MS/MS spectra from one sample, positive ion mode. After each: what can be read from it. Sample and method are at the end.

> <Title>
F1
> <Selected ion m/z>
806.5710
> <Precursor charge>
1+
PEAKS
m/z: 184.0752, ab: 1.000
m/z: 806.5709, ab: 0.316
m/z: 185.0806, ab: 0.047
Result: PC 38:6, C46H80NO8P, [M+H]+; phosphatidylcholine by its class-specific fragments. Sum composition; the individual chains are not resolved. RT 14.0 min.

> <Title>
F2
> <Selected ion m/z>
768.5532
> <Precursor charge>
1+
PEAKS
m/z: 627.5403, ab: 1.000, assignment: C41H71O4+ (C2H8NO4P lost)
m/z: 768.5586, ab: 0.447, assignment: precursor
m/z: 628.5455, ab: 0.435
m/z: 184.0766, ab: 0.363, assignment: C12H10NO+
m/z: 274.0922, ab: 0.208
m/z: 627.4882, ab: 0.169
m/z: 262.2559, ab: 0.166, assignment: C18H32N+
m/z: 186.0769, ab: 0.125, assignment: C8H12NO4+
m/z: 361.2853, ab: 0.105
m/z: 577.5073, ab: 0.105
Result: Ion formula C43H79NO8P+; adduct and structure open. Likely class: Glycerophospholipids. RT 14.7 min.

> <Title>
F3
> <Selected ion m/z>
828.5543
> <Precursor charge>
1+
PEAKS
m/z: 828.5541, ab: 1.000, assignment: precursor
m/z: 184.0748, ab: 0.948
m/z: 146.9819, ab: 0.391, assignment: C2H5NaO4P+
m/z: 645.4786, ab: 0.296
m/z: 769.4819, ab: 0.246, assignment: C43H71NaO8P+ (C3H9N lost)
m/z: 825.5493, ab: 0.188
m/z: 756.5487, ab: 0.181
m/z: 770.4833, ab: 0.172, assignment: C42H70NNaO8P+ (C4H10 lost)
m/z: 824.5407, ab: 0.157
m/z: 757.5552, ab: 0.147
Result: Ion formula C46H80NNaO8P+; adduct and structure open. Likely class: Glycerophospholipids. Another ion of the same compound would help confirm this. RT 14.6 min.

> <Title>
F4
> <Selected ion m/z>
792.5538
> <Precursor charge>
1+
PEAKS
m/z: 184.0737, ab: 1.000, assignment: C5H15NO4P+
m/z: 651.5364, ab: 0.635
m/z: 605.5488, ab: 0.459
m/z: 652.5401, ab: 0.359
m/z: 792.5539, ab: 0.323, assignment: precursor
m/z: 790.5317, ab: 0.238
m/z: 606.5464, ab: 0.227
m/z: 788.6097, ab: 0.205
m/z: 789.6205, ab: 0.163
m/z: 341.3040, ab: 0.139, assignment: C21H41O3+
Result: Ion formula C45H79NO8P+; adduct and structure open. Likely class: Glycerophospholipids. RT 14.7 min.

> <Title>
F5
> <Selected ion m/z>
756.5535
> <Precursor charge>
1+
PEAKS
m/z: 184.0753, ab: 1.000
m/z: 756.5530, ab: 0.464, assignment: precursor
m/z: 146.9826, ab: 0.092
m/z: 697.4839, ab: 0.073, assignment: C39H70O8P+ (C3H9N lost)
m/z: 573.4885, ab: 0.055
m/z: 753.5248, ab: 0.046
Result: Likely formula C42H78NO8P ([M+H]+, ion C42H79NO8P+). Likely class: Glycerophospholipids. RT 13.8 min.

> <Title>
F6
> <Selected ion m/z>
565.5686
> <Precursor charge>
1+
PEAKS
m/z: 565.5663, ab: 1.000, assignment: precursor
m/z: 310.3113, ab: 0.582, assignment: C20H40NO+
m/z: 282.2820, ab: 0.475, assignment: C18H36NO+
m/z: 311.3167, ab: 0.156
m/z: 281.2959, ab: 0.115, assignment: C18H37N2+
m/z: 299.3096, ab: 0.097, assignment: C18H39N2O+
m/z: 309.3253, ab: 0.081, assignment: C20H41N2+
m/z: 327.3390, ab: 0.077, assignment: C20H43N2O+
m/z: 283.2851, ab: 0.076
m/z: 562.3152, ab: 0.038
Result: Likely formula C36H72N2O2 ([M+H]+, ion C36H73N2O2+). RT 14.0 min.
Candidates for C36H72N2O2 [M+H]+, with the chance of each: N-[2-(hexadecanoylamino)ethyl]octadecanamide, CCCCCCCCCCCCCCCCCC(=O)NCCNC(=O)CCCCCCCCCCCCCCC: 53%; something else: 47%

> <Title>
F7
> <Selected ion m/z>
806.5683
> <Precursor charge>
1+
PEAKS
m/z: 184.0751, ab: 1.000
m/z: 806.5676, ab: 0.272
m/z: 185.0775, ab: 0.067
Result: Lipid: PC 38:6 (C46H80NO8P, [M+H]+). RT 13.3 min.

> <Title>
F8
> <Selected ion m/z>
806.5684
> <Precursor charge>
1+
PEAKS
m/z: 184.0754, ab: 1.000
m/z: 806.5667, ab: 0.445, assignment: precursor
m/z: 185.0815, ab: 0.059
m/z: 125.0020, ab: 0.041, assignment: C2H6O4P+
Result: Likely formula C46H80NO8P ([M+H]+, ion C46H81NO8P+). Likely class: Glycerophospholipids. RT 14.5 min.

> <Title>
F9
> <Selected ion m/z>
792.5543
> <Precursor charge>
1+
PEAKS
m/z: 651.5399, ab: 1.000, assignment: C43H71O4+ (C2H8NO4P lost)
m/z: 792.5522, ab: 0.906, assignment: precursor
m/z: 652.5425, ab: 0.656, assignment: C39H75NO4P+ (C6H4O4 lost)
m/z: 790.5371, ab: 0.619
m/z: 184.0739, ab: 0.549, assignment: C5H15NO4P+
m/z: 747.4949, ab: 0.223, assignment: C43H72O8P+ (C2H7N lost)
m/z: 164.0101, ab: 0.218, assignment: C4H7NO4P+
m/z: 653.5551, ab: 0.178, assignment: C43H73O4+ (C2H6NO4P lost)
m/z: 789.5430, ab: 0.173
m/z: 341.3058, ab: 0.146, assignment: C21H41O3+
Result: Ion formula C45H79NO8P+; adduct and structure open. Likely class: Glycerophospholipids. RT 13.8 min.

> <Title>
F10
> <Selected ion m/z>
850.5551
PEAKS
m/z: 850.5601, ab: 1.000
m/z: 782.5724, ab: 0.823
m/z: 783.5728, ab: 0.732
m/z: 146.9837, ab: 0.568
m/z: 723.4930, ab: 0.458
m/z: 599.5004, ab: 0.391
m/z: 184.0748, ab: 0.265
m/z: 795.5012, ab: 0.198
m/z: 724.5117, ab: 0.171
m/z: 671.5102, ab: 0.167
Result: Not annotated. RT 14.7 min.

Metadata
Sample origin: Mus musculus
Instrument: Bruker impact HD (Q-TOF)
Sample: time: embryonic day 17.5; material: fetal brain
Study: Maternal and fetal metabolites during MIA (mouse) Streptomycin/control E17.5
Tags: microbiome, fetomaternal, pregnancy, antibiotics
